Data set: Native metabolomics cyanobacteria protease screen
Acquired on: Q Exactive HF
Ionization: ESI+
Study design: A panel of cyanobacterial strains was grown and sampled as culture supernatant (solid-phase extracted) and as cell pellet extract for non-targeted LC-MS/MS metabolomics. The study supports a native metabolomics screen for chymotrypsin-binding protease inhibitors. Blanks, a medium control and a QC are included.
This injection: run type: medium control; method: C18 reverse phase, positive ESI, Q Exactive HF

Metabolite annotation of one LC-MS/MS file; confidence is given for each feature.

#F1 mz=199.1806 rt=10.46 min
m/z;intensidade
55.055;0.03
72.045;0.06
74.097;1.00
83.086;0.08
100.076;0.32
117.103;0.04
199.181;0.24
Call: C11H23N2O+; most likely C11H22N2O as [M+H]+. No structure assigned. Class: Organic carbonic acids and derivatives.
Chance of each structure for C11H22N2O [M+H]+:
3-cyclohexyl-1,1-diethylurea, CCN(CC)C(=O)NC1CCCCC1 0.20
other 0.80
Peaks:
72.045: C3H6NO+
74.097: C4H12N+
83.086: C6H11+
100.076: C5H10NO+
199.181: C11H23N2O+ (precursor)

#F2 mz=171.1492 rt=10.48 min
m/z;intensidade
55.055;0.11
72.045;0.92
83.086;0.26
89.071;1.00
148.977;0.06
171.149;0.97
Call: C9H19N2O+; most likely C9H18N2O as [M+H]+. No structure assigned.
Chance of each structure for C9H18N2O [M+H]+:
3-Cyclohexyl-1,1-dimethylurea, CN(C)C(=O)NC1CCCCC1 0.28
other 0.72
Peaks:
55.055: C4H7+
72.045: C3H6NO+
83.086: C6H11+
89.071: C3H9N2O+
171.149: C9H19N2O+ (precursor)

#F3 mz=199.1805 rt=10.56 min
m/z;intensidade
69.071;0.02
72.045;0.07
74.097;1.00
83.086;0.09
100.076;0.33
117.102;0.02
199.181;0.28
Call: C11H23N2O+; most likely C11H22N2O as [M+H]+. No structure assigned. Class: Organic carbonic acids and derivatives.
Chance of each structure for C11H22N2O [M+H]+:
3-cyclohexyl-1,1-diethylurea, CCN(CC)C(=O)NC1CCCCC1 0.20
other 0.80
Peaks:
72.045: C3H6NO+
74.097: C4H12N+
83.086: C6H11+
100.076: C5H10NO+
199.181: C11H23N2O+ (precursor)

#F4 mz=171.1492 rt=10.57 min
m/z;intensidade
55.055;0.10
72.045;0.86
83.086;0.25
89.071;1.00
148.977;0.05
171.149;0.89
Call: C9H19N2O+; most likely C9H18N2O as [M+H]+. No structure assigned.
Chance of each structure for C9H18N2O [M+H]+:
3-Cyclohexyl-1,1-dimethylurea, CN(C)C(=O)NC1CCCCC1 0.28
other 0.72
Peaks:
55.055: C4H7+
72.045: C3H6NO+
83.086: C6H11+
89.071: C3H9N2O+
171.149: C9H19N2O+ (precursor)

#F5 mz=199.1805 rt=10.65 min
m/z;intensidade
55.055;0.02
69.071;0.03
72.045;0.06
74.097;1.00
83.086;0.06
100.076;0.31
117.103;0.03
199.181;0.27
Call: C11H23N2O+; most likely C11H22N2O as [M+H]+. No structure assigned.
Chance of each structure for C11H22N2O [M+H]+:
3-cyclohexyl-1,1-diethylurea, CCN(CC)C(=O)NC1CCCCC1 0.20
other 0.80
Peaks:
72.045: C3H6NO+
74.097: C4H12N+
83.086: C6H11+
100.076: C5H10NO+
199.181: C11H23N2O+ (precursor)

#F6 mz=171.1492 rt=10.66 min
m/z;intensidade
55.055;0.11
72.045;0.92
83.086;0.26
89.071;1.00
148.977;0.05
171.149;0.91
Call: C9H19N2O+; most likely C9H18N2O as [M+H]+. No structure assigned.
Chance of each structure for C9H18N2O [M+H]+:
3-Cyclohexyl-1,1-dimethylurea, CN(C)C(=O)NC1CCCCC1 0.28
other 0.72
Peaks:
55.055: C4H7+
72.045: C3H6NO+
83.086: C6H11+
89.071: C3H9N2O+
171.149: C9H19N2O+ (precursor)

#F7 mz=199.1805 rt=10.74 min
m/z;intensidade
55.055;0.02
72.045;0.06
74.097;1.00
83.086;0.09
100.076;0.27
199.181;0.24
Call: C11H23N2O+; most likely C11H22N2O as [M+H]+. No structure assigned. Class: Organic carbonic acids and derivatives.
Chance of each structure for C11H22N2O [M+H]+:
3-cyclohexyl-1,1-diethylurea, CCN(CC)C(=O)NC1CCCCC1 0.20
other 0.80
Peaks:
72.045: C3H6NO+
74.097: C4H12N+
83.086: C6H11+
100.076: C5H10NO+
199.181: C11H23N2O+ (precursor)

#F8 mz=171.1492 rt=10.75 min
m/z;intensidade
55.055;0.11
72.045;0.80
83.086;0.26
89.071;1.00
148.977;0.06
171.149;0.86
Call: C9H19N2O+; most likely C9H18N2O as [M+H]+. No structure assigned.
Chance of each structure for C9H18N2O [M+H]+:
3-Cyclohexyl-1,1-dimethylurea, CN(C)C(=O)NC1CCCCC1 0.28
other 0.72
Peaks:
55.055: C4H7+
72.045: C3H6NO+
83.086: C6H11+
89.071: C3H9N2O+
171.149: C9H19N2O+ (precursor)

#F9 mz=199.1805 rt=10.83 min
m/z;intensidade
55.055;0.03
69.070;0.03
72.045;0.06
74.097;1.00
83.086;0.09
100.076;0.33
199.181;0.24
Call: C11H23N2O+; most likely C11H22N2O as [M+H]+. No structure assigned. Class: Organic carbonic acids and derivatives.
Chance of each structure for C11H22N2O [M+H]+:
3-cyclohexyl-1,1-diethylurea, CCN(CC)C(=O)NC1CCCCC1 0.20
other 0.80
Peaks:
72.045: C3H6NO+
74.097: C4H12N+
83.086: C6H11+
100.076: C5H10NO+
199.181: C11H23N2O+ (precursor)

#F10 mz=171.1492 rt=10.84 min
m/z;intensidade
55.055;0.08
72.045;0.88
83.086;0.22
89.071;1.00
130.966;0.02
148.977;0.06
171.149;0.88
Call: C9H19N2O+; most likely C9H18N2O as [M+H]+. No structure assigned.
Chance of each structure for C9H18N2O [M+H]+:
3-Cyclohexyl-1,1-dimethylurea, CN(C)C(=O)NC1CCCCC1 0.28
other 0.72
Peaks:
55.055: C4H7+
72.045: C3H6NO+
83.086: C6H11+
89.071: C3H9N2O+
171.149: C9H19N2O+ (precursor)

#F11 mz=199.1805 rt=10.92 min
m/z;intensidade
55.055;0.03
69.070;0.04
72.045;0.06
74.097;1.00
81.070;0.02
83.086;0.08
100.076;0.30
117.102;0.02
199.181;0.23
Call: C11H23N2O+; most likely C11H22N2O as [M+H]+. No structure assigned.
Chance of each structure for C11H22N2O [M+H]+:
3-cyclohexyl-1,1-diethylurea, CCN(CC)C(=O)NC1CCCCC1 0.20
other 0.80
Peaks:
69.070: C5H9+
72.045: C3H6NO+
74.097: C4H12N+
83.086: C6H11+
100.076: C5H10NO+
199.181: C11H23N2O+ (precursor)

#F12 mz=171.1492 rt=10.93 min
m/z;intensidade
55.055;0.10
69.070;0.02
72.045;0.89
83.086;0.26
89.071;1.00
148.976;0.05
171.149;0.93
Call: C9H19N2O+; most likely C9H18N2O as [M+H]+. No structure assigned.
Chance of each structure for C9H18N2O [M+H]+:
3-Cyclohexyl-1,1-dimethylurea, CN(C)C(=O)NC1CCCCC1 0.28
other 0.72
Peaks:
55.055: C4H7+
72.045: C3H6NO+
83.086: C6H11+
89.071: C3H9N2O+
171.149: C9H19N2O+ (precursor)

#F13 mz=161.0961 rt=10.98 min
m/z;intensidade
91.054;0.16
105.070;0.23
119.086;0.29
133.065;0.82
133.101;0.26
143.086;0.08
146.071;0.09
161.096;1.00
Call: Ion formula C11H13O+; adduct and structure open.
Peaks:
91.054: C7H7+
105.070: C8H9+
119.086: C9H11+
133.065: C9H9O+
133.101: C10H13+
143.086: C11H11+
161.096: C11H13O+ (precursor)

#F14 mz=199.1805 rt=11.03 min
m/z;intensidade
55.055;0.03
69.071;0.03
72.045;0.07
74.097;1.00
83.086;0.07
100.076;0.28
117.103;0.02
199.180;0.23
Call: C11H23N2O+; most likely C11H22N2O as [M+H]+. No structure assigned. Class: Organic carbonic acids and derivatives.
Chance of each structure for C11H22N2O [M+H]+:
3-cyclohexyl-1,1-diethylurea, CCN(CC)C(=O)NC1CCCCC1 0.20
other 0.80
Peaks:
72.045: C3H6NO+
74.097: C4H12N+
83.086: C6H11+
100.076: C5H10NO+
199.180: C11H23N2O+ (precursor)

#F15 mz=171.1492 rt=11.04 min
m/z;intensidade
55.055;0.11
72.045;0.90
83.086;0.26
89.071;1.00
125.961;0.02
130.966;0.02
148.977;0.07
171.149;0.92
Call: C9H19N2O+; most likely C9H18N2O as [M+H]+. No structure assigned.
Chance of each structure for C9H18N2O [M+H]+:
3-Cyclohexyl-1,1-dimethylurea, CN(C)C(=O)NC1CCCCC1 0.28
other 0.72
Peaks:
55.055: C4H7+
72.045: C3H6NO+
83.086: C6H11+
89.071: C3H9N2O+
171.149: C9H19N2O+ (precursor)

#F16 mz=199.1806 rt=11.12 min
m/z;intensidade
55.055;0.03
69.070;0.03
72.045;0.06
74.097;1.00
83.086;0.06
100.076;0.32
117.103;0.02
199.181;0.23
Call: C11H23N2O+; most likely C11H22N2O as [M+H]+. No structure assigned. Class: Organic carbonic acids and derivatives.
Chance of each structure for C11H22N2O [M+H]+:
3-cyclohexyl-1,1-diethylurea, CCN(CC)C(=O)NC1CCCCC1 0.20
other 0.80
Peaks:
72.045: C3H6NO+
74.097: C4H12N+
83.086: C6H11+
100.076: C5H10NO+
199.181: C11H23N2O+ (precursor)

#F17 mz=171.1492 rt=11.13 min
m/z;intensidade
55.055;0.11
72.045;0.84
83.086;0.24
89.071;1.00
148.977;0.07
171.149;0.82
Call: C9H19N2O+; most likely C9H18N2O as [M+H]+. No structure assigned.
Chance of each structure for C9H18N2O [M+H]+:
3-Cyclohexyl-1,1-dimethylurea, CN(C)C(=O)NC1CCCCC1 0.28
other 0.72
Peaks:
55.055: C4H7+
72.045: C3H6NO+
83.086: C6H11+
89.071: C3H9N2O+
171.149: C9H19N2O+ (precursor)

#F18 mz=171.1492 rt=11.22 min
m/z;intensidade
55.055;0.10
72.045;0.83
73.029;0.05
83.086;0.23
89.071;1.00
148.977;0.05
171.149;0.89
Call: C9H19N2O+; most likely C9H18N2O as [M+H]+. No structure assigned.
Chance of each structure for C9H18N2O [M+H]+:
3-Cyclohexyl-1,1-dimethylurea, CN(C)C(=O)NC1CCCCC1 0.28
other 0.72
Peaks:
55.055: C4H7+
72.045: C3H6NO+
83.086: C6H11+
89.071: C3H9N2O+
171.149: C9H19N2O+ (precursor)

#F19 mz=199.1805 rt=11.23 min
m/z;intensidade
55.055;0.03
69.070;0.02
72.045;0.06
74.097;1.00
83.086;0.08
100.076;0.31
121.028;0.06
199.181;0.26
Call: C11H23N2O+; most likely C11H22N2O as [M+H]+. No structure assigned. Class: Organic carbonic acids and derivatives.
Chance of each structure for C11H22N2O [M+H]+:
3-cyclohexyl-1,1-diethylurea, CCN(CC)C(=O)NC1CCCCC1 0.20
other 0.80
Peaks:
72.045: C3H6NO+
74.097: C4H12N+
83.086: C6H11+
100.076: C5H10NO+
199.181: C11H23N2O+ (precursor)

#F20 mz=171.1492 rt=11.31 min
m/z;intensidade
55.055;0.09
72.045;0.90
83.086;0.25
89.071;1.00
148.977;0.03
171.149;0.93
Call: C9H19N2O+; most likely C9H18N2O as [M+H]+. No structure assigned.
Chance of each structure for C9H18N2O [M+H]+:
3-Cyclohexyl-1,1-dimethylurea, CN(C)C(=O)NC1CCCCC1 0.28
other 0.72
Peaks:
55.055: C4H7+
72.045: C3H6NO+
83.086: C6H11+
89.071: C3H9N2O+
171.149: C9H19N2O+ (precursor)

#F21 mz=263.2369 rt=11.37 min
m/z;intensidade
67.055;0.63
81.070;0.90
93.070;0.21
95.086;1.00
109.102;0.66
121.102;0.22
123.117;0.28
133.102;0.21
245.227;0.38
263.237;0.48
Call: Ion formula C18H31O+; adduct and structure open. Class: Fatty Acyls.
Peaks:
67.055: C5H7+
81.070: C6H9+
93.070: C7H9+
95.086: C7H11+
109.102: C8H13+
121.102: C9H13+
123.117: C9H15+
133.102: C10H13+
245.227: C18H29+
263.237: C18H31O+ (precursor)

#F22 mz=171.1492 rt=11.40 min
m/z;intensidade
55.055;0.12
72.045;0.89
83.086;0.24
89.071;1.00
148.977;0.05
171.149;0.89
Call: C9H19N2O+; most likely C9H18N2O as [M+H]+. No structure assigned.
Chance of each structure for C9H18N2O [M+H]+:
3-Cyclohexyl-1,1-dimethylurea, CN(C)C(=O)NC1CCCCC1 0.28
other 0.72
Peaks:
55.055: C4H7+
72.045: C3H6NO+
83.086: C6H11+
89.071: C3H9N2O+
171.149: C9H19N2O+ (precursor)

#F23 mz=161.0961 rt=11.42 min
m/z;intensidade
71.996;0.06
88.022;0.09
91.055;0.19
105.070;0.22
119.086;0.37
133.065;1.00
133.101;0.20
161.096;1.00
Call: Ion formula C11H13O+; adduct and structure open.
Peaks:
91.055: C7H7+
105.070: C8H9+
119.086: C9H11+
133.065: C9H9O+
133.101: C10H13+
161.096: C11H13O+ (precursor)

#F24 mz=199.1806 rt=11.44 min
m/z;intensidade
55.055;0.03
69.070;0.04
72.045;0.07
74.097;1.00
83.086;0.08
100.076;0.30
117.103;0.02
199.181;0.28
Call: C11H23N2O+; most likely C11H22N2O as [M+H]+. No structure assigned.
Chance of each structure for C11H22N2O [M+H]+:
3-cyclohexyl-1,1-diethylurea, CCN(CC)C(=O)NC1CCCCC1 0.20
other 0.80
Peaks:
72.045: C3H6NO+
74.097: C4H12N+
83.086: C6H11+
100.076: C5H10NO+
199.181: C11H23N2O+ (precursor)

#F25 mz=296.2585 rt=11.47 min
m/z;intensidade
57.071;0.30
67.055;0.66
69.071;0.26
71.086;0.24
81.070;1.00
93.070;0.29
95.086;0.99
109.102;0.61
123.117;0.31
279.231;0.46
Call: Ion formula C18H34NO2+; adduct and structure open.
Peaks:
57.071: C4H9+
67.055: C5H7+
69.071: C5H9+
71.086: C5H11+
81.070: C6H9+
93.070: C7H9+
95.086: C7H11+
109.102: C8H13+
123.117: C9H15+

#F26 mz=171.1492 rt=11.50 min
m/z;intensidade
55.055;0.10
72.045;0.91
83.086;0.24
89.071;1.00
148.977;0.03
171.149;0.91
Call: C9H19N2O+; most likely C9H18N2O as [M+H]+. No structure assigned.
Chance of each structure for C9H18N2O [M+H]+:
3-Cyclohexyl-1,1-dimethylurea, CN(C)C(=O)NC1CCCCC1 0.28
other 0.72
Peaks:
55.055: C4H7+
72.045: C3H6NO+
83.086: C6H11+
89.071: C3H9N2O+
171.149: C9H19N2O+ (precursor)

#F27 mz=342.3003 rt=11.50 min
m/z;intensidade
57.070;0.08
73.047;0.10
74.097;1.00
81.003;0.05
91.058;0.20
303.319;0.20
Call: Ion formula C20H40NO3+; adduct and structure open.
Peaks:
57.070: C4H9+
74.097: C4H12N+

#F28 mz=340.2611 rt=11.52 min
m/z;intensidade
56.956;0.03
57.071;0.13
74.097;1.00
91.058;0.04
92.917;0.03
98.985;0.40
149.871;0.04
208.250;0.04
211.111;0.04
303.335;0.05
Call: Unknown.

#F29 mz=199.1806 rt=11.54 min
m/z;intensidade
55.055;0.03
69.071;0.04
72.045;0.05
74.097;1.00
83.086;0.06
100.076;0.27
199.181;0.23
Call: C11H23N2O+; most likely C11H22N2O as [M+H]+. No structure assigned.
Chance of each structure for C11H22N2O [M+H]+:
3-cyclohexyl-1,1-diethylurea, CCN(CC)C(=O)NC1CCCCC1 0.20
other 0.80
Peaks:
69.071: C5H9+
72.045: C3H6NO+
74.097: C4H12N+
83.086: C6H11+
100.076: C5H10NO+
199.181: C11H23N2O+ (precursor)

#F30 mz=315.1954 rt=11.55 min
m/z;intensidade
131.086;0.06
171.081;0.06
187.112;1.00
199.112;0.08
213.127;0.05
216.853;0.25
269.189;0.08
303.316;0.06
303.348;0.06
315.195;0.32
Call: [M+H]+ of C20H26O3: CC(C)c1ccc2c(c1)C(=O)CC1C(C)(C(=O)O)CCCC21C, or an isomer much like it. Class: Prenol lipids.
Chance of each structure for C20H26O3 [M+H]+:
CC(C)c1ccc2c(c1)C(=O)CC1C(C)(C(=O)O)CCCC21C 0.28
CC(C)c1ccc2c(c1)C(=O)CC1C(C)(OC=O)CCCC21C 0.11
C=CCOc1ccc2c(c1)C1(C)CCCC(C)(C(=O)O)C1CC2 0.05
other 0.56
Peaks:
131.086: C10H11+
171.081: C12H11O+
187.112: C13H15O+
199.112: C14H15O+
315.195: C20H27O3+ (precursor)

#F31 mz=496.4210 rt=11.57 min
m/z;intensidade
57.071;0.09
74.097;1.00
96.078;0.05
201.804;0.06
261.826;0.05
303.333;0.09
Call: Unknown.

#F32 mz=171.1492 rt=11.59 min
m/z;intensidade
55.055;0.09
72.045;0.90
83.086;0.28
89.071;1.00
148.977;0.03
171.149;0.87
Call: C9H19N2O+; most likely C9H18N2O as [M+H]+. No structure assigned.
Chance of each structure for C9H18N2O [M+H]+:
3-Cyclohexyl-1,1-dimethylurea, CN(C)C(=O)NC1CCCCC1 0.28
other 0.72
Peaks:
55.055: C4H7+
72.045: C3H6NO+
83.086: C6H11+
89.071: C3H9N2O+
171.149: C9H19N2O+ (precursor)

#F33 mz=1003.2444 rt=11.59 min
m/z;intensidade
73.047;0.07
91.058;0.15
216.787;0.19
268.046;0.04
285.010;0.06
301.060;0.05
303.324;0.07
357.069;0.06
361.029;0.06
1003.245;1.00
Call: Not annotated.

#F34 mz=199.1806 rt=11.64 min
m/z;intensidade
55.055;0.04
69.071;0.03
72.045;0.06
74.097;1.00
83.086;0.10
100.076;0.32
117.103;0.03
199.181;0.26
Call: C11H23N2O+; most likely C11H22N2O as [M+H]+. No structure assigned. Class: Organic carbonic acids and derivatives.
Chance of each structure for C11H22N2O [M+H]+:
3-cyclohexyl-1,1-diethylurea, CCN(CC)C(=O)NC1CCCCC1 0.20
other 0.80
Peaks:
72.045: C3H6NO+
74.097: C4H12N+
83.086: C6H11+
100.076: C5H10NO+
199.181: C11H23N2O+ (precursor)

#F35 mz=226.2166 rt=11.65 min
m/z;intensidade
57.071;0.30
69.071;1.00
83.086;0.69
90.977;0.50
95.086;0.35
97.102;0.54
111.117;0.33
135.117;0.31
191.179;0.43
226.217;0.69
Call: Ion formula C14H28NO+; adduct and structure open. Class: Fatty Acyls.
Peaks:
57.071: C4H9+
69.071: C5H9+
83.086: C6H11+
95.086: C7H11+
97.102: C7H13+
111.117: C8H15+
191.179: C14H23+
226.217: C14H28NO+ (precursor)

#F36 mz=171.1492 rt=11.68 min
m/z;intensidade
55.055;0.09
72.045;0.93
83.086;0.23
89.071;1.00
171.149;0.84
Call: C9H19N2O+; most likely C9H18N2O as [M+H]+. No structure assigned.
Chance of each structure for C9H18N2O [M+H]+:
3-Cyclohexyl-1,1-dimethylurea, CN(C)C(=O)NC1CCCCC1 0.28
other 0.72
Peaks:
55.055: C4H7+
72.045: C3H6NO+
83.086: C6H11+
89.071: C3H9N2O+
171.149: C9H19N2O+ (precursor)

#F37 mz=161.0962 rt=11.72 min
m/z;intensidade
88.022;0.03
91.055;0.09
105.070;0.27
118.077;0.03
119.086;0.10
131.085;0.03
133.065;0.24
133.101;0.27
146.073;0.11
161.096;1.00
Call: Ion formula C11H13O+; adduct and structure open.
Peaks:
91.055: C7H7+
105.070: C8H9+
119.086: C9H11+
131.085: C10H11+
133.065: C9H9O+
133.101: C10H13+
146.073: C10H10O+•
161.096: C11H13O+ (precursor)

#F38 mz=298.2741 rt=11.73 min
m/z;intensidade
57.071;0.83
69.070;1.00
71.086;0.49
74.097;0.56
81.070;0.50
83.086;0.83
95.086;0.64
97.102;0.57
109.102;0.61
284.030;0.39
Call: Ion formula C18H36NO2+; adduct and structure open.
Peaks:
57.071: C4H9+
69.070: C5H9+
71.086: C5H11+
74.097: C4H12N+
81.070: C6H9+
83.086: C6H11+
95.086: C7H11+
97.102: C7H13+
109.102: C8H13+
